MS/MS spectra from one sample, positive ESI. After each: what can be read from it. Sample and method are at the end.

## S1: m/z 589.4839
pk 95.0854 128 C7H11+, pk 121.1007 189 C9H13+, pk 135.1167 232 C10H15+, pk 149.1333 154, pk 261.2221 498 C18H29O+, pk 262.2246 119, pk 311.2590 999 C19H35O3+, pk 312.2628 226, pk 335.2587 858 C21H35O3+, pk 336.2627 188, pk 337.2747 151 C21H37O3+, pk 571.4737 412 C37H63O4+ (H2O lost), pk 572.4783 185, pk 589.4835 558 C37H65O5+ (precursor)
Assignment: Composition C37H65O5+; not identified further. (p = 1.00). tR 10.4 min.

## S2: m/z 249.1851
pk 79.0550 285 C6H7+ (C10H18O2 lost), pk 91.0542 506 C7H7+ (C9H18O2 lost), pk 93.0703 547 C7H9+ (C9H16O2 lost), pk 95.0864 280 C7H11+ (C9H14O2 lost), pk 105.0698 999 C8H9+ (C8H16O2 lost), pk 107.0860 310 C8H11+ (C8H14O2 lost), pk 119.0848 845 C9H11+ (C7H14O2 lost), pk 121.1011 379 C9H13+ (C7H12O2 lost), pk 133.1015 985 C10H13+ (C6H12O2 lost), pk 145.1009 216 C11H13+ (C5H12O2 lost), pk 147.0792 234 C10H11O+ (C6H14O lost), pk 147.1160 696 C11H15+ (C5H10O2 lost), pk 171.1175 222 C13H15+ (C3H10O2 lost), pk 189.1642 593 C14H21+ (C2H4O2 lost)
Assignment: Composition C16H25O2+; not identified further. (p = 1.00). tR 7.3 min.

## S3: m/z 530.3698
pk 144.1035 35, pk 236.1491 999 C10H22NO5+, pk 237.1523 120, pk 390.2489 55 C19H36NO7+ (C9H16O lost), pk 429.2604 50, pk 430.2801 213 C22H40NO7+ (C6H12O lost), pk 431.2831 64, pk 445.2563 202, pk 446.2606 41, pk 494.3475 236 C28H48NO6+ (2 H2O lost), pk 495.3532 81, pk 512.3601 476 C28H50NO7+ (H2O lost), pk 513.3630 139, pk 530.3673 229 C28H52NO8+ (precursor)
Assignment: Ion C28H52NO8+, likely [M+H]+ of C28H51NO8; structure open. (p = 0.96). tR 5.5 min.

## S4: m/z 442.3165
pk 144.1012 35, pk 236.1490 999 C10H22NO5+, pk 237.1523 85, pk 424.3056 61 C24H42NO5+ (H2O lost), pk 425.3082 37, pk 442.3155 299 C24H44NO6+ (precursor)
Assignment: Level 3: LDGTS 14:2 | C24H43NO6 | [M+H]+. tR 6.0 min.

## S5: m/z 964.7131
pk 99.0811 114 C6H11O+, pk 115.0751 102 C6H11O2+, pk 117.0916 999 C6H13O2+, pk 157.1227 134 C9H17O2+, pk 175.1317 767, pk 233.1769 469 C15H23NO+•, pk 234.1775 138, pk 291.2176 192 C15H31O5+, pk 349.2632 101, pk 964.7171 593 C48H102NO17+ (precursor)
Assignment: Composition C48H102NO17+; not identified further. Class: Organooxygen compounds. (p = 0.96). tR 7.9 min.

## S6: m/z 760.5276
pk 87.0445 180 C4H7O2+, pk 108.0855 135, pk 115.0752 102 C6H11O2+, pk 117.0906 199 C6H13O2+, pk 157.1226 144 C9H17O2+, pk 175.1330 103, pk 184.0733 999 C5H15NO4P+, pk 200.1226 81, pk 203.1294 80, pk 233.1751 59 C12H25O4+, pk 417.2471 100 C31H31N+•, pk 475.2904 114, pk 533.3320 68, pk 758.5788 71
Assignment: Lipid: PC O-36:8 (C44H74NO7P, [M+H]+). tR 10.2 min.

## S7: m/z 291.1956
pk 105.0686 171, pk 111.0801 176 C7H11O+ (C11H16O2 lost), pk 119.0851 154 C9H11+ (C9H16O3 lost), pk 123.0805 371 C8H11O+ (C10H16O2 lost), pk 131.0841 193, pk 133.0997 110, pk 145.1015 261 C11H13+ (C7H14O3 lost), pk 147.1150 152, pk 151.0754 999 C9H11O2+ (C9H16O lost), pk 152.0792 153, pk 157.0996 174, pk 173.1313 110 C13H17+ (C5H10O3 lost), pk 189.1270 266 C13H17O+ (C5H10O2 lost), pk 207.1376 285 C13H19O2+ (C5H8O lost)
Assignment: Composition C18H27O3+; not identified further. (p = 0.99). tR 5.4 min.

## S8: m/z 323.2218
pk 93.0701 324 C7H9+, pk 105.0698 566 C8H9+, pk 107.0858 285 C8H11+, pk 119.0851 540 C9H11+, pk 121.1000 335 C9H13+, pk 131.0850 314 C10H11+ (C9H20O4 lost), pk 133.1010 804 C10H13+ (C9H18O4 lost), pk 143.0852 363 C11H11+ (C8H20O4 lost), pk 147.1170 900 C11H15+ (C8H16O4 lost), pk 171.1171 440 C13H15+ (C6H16O4 lost), pk 187.1493 387, pk 189.1633 999 C14H21+ (C5H10O4 lost), pk 213.1625 520 C16H21+ (C3H10O4 lost), pk 231.1732 754 C16H23O+ (C3H8O3 lost)
Assignment: Composition C19H31O4+; not identified further. (p = 1.00). tR 6.0 min.

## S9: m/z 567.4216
pk 105.0693 514 C8H9+, pk 107.0853 484 C8H11+, pk 119.0854 880 C9H11+, pk 121.1006 718 C9H13+, pk 131.0848 529 C10H11+, pk 133.1015 739 C10H13+, pk 143.0846 437 C11H11+, pk 145.1005 999 C11H13+, pk 157.1014 725 C12H13+, pk 159.1173 486 C12H15+, pk 171.1167 512 C13H15+, pk 173.1337 438, pk 195.1171 525 C15H15+, pk 197.1321 438 C15H17+
Assignment: Composition C40H55O2+; not identified further. (p = 1.00). tR 8.6 min.

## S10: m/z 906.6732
pk 99.0808 117 C6H11O+, pk 115.0743 119 C6H11O2+, pk 117.0912 999 C6H13O2+, pk 118.0947 130, pk 157.1228 112 C9H17O2+, pk 175.1344 828, pk 233.1761 464 C15H23NO+•, pk 349.2576 109 C18H37O6+, pk 906.6637 381 C45H96NO16+ (precursor)
Assignment: Composition C45H96NO16+; not identified further. (p = 0.96). tR 7.6 min.

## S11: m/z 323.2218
pk 105.0697 518 C8H9+, pk 119.0854 605 C9H11+, pk 131.0839 398, pk 133.1009 884 C10H13+ (C9H18O4 lost), pk 143.0846 357 C11H11+ (C8H20O4 lost), pk 145.1005 354 C11H13+ (C8H18O4 lost), pk 147.0806 448 C10H11O+ (C9H20O3 lost), pk 147.1166 942 C11H15+ (C8H16O4 lost), pk 157.1007 489 C12H13+ (C7H18O4 lost), pk 171.1176 722 C13H15+ (C6H16O4 lost), pk 187.1485 409 C14H19+ (C5H12O4 lost), pk 189.1638 957 C14H21+ (C5H10O4 lost), pk 213.1639 999 C16H21+ (C3H10O4 lost), pk 231.1740 859 C16H23O+ (C3H8O3 lost)
Assignment: Composition C19H31O4+; not identified further. (p = 1.00). tR 6.8 min.

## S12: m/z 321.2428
pk 107.0844 34, pk 109.0656 75 C7H9O+, pk 123.0801 364 C8H11O+ (C12H22O2 lost), pk 124.0852 28, pk 131.0873 28, pk 133.1008 27, pk 135.0777 49, pk 137.0945 41, pk 179.1429 999 C12H19O+ (C8H14O2 lost), pk 180.1457 68, pk 265.1792 266 C16H25O3+ (C4H8 lost), pk 266.1842 69, pk 303.2303 31, pk 321.2427 249 C20H33O3+ (precursor)
Assignment: Composition C20H33O3+; not identified further. (p = 1.00). tR 7.1 min.

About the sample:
Source given for the study: food metagenome
Mass spectrometer: maXis
This injection: material: Algae_dried; method: C18 reverse phase UHPLC, ESI positive, Bruker maXis impact HD; setting: solid material, frozen; food category: food_source_NOS; extract: ethanol-water (19:1)
Dataset: GFOP - Food - Beverage - Data set 1
Tags: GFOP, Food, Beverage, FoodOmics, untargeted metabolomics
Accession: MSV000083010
